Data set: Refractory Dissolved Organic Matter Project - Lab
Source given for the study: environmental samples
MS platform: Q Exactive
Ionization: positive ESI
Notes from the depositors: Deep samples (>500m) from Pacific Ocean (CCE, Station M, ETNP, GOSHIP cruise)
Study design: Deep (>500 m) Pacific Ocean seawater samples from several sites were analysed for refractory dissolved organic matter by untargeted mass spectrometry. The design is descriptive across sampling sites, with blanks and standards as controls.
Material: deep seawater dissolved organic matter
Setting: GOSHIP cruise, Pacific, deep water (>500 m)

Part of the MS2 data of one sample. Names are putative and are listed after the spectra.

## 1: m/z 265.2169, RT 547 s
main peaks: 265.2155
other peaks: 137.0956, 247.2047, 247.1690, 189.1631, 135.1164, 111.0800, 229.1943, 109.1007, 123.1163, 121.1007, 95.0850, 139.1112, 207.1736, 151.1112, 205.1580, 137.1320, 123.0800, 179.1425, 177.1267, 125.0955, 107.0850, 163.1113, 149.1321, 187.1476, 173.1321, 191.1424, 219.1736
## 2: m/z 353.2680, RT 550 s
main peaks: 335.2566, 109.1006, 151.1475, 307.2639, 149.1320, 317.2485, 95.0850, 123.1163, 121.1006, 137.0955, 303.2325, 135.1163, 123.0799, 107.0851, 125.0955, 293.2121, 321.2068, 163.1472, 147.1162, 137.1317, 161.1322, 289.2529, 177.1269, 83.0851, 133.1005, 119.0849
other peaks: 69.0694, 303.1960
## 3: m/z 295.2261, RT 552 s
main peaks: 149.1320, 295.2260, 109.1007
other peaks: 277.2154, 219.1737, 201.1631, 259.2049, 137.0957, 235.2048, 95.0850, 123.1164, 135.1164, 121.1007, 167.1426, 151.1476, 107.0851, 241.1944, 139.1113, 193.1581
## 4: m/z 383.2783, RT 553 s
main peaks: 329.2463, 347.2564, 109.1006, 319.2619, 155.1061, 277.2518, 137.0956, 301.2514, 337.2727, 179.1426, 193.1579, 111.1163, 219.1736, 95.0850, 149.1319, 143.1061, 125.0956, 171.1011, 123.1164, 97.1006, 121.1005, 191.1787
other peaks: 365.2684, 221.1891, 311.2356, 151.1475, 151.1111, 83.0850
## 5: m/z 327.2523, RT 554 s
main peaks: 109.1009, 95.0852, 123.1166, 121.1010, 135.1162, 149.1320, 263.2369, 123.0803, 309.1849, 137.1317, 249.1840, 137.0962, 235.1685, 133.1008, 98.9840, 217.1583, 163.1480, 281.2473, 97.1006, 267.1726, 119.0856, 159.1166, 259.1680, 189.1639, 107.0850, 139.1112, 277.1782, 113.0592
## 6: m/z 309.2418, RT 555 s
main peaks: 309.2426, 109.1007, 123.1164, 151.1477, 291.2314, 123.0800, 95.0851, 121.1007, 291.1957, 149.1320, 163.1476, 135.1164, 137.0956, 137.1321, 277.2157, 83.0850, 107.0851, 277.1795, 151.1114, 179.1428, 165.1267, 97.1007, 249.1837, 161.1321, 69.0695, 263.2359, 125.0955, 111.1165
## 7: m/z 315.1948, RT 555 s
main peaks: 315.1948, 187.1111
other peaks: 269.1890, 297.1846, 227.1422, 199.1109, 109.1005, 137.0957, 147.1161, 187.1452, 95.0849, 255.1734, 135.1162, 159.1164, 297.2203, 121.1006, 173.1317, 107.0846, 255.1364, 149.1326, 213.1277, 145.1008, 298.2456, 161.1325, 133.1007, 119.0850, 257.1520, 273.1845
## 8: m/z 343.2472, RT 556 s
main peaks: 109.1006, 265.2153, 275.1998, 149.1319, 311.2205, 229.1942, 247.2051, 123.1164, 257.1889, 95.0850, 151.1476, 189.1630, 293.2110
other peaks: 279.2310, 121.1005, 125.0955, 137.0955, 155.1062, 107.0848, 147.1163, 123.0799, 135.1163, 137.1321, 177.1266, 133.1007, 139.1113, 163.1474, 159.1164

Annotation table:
1 (265.2169): Ion formula C17H29O2+; adduct and structure open.
2 (353.2680): Likely formula C21H36O4 ([M+H]+, ion C21H37O4+).
Candidates for C21H36O4 [M+H]+, with the chance of each: CCC=CC(CC)CC(C)=CC1(CC)CC(CC)C(CC(=O)O)OO1 14%; CCC1OC(=O)C(C)C(O)C(C)CC(C)CC(C)C(=O)C(C)=CC1C 8%; something else 78%
3 (295.2261): Ion formula C18H31O3+; adduct and structure open.
4 (383.2783): Likely formula C22H38O5 ([M+H]+, ion C22H39O5+).
5 (327.2523): Likely formula C19H34O4 ([M+H]+, ion C19H35O4+).
6 (309.2418): Ion formula C19H33O3+; adduct and structure open.
7 (315.1948): Ion formula C20H27O3+; adduct and structure open.
8 (343.2472): Likely formula C19H34O5 ([M+H]+, ion C19H35O5+).
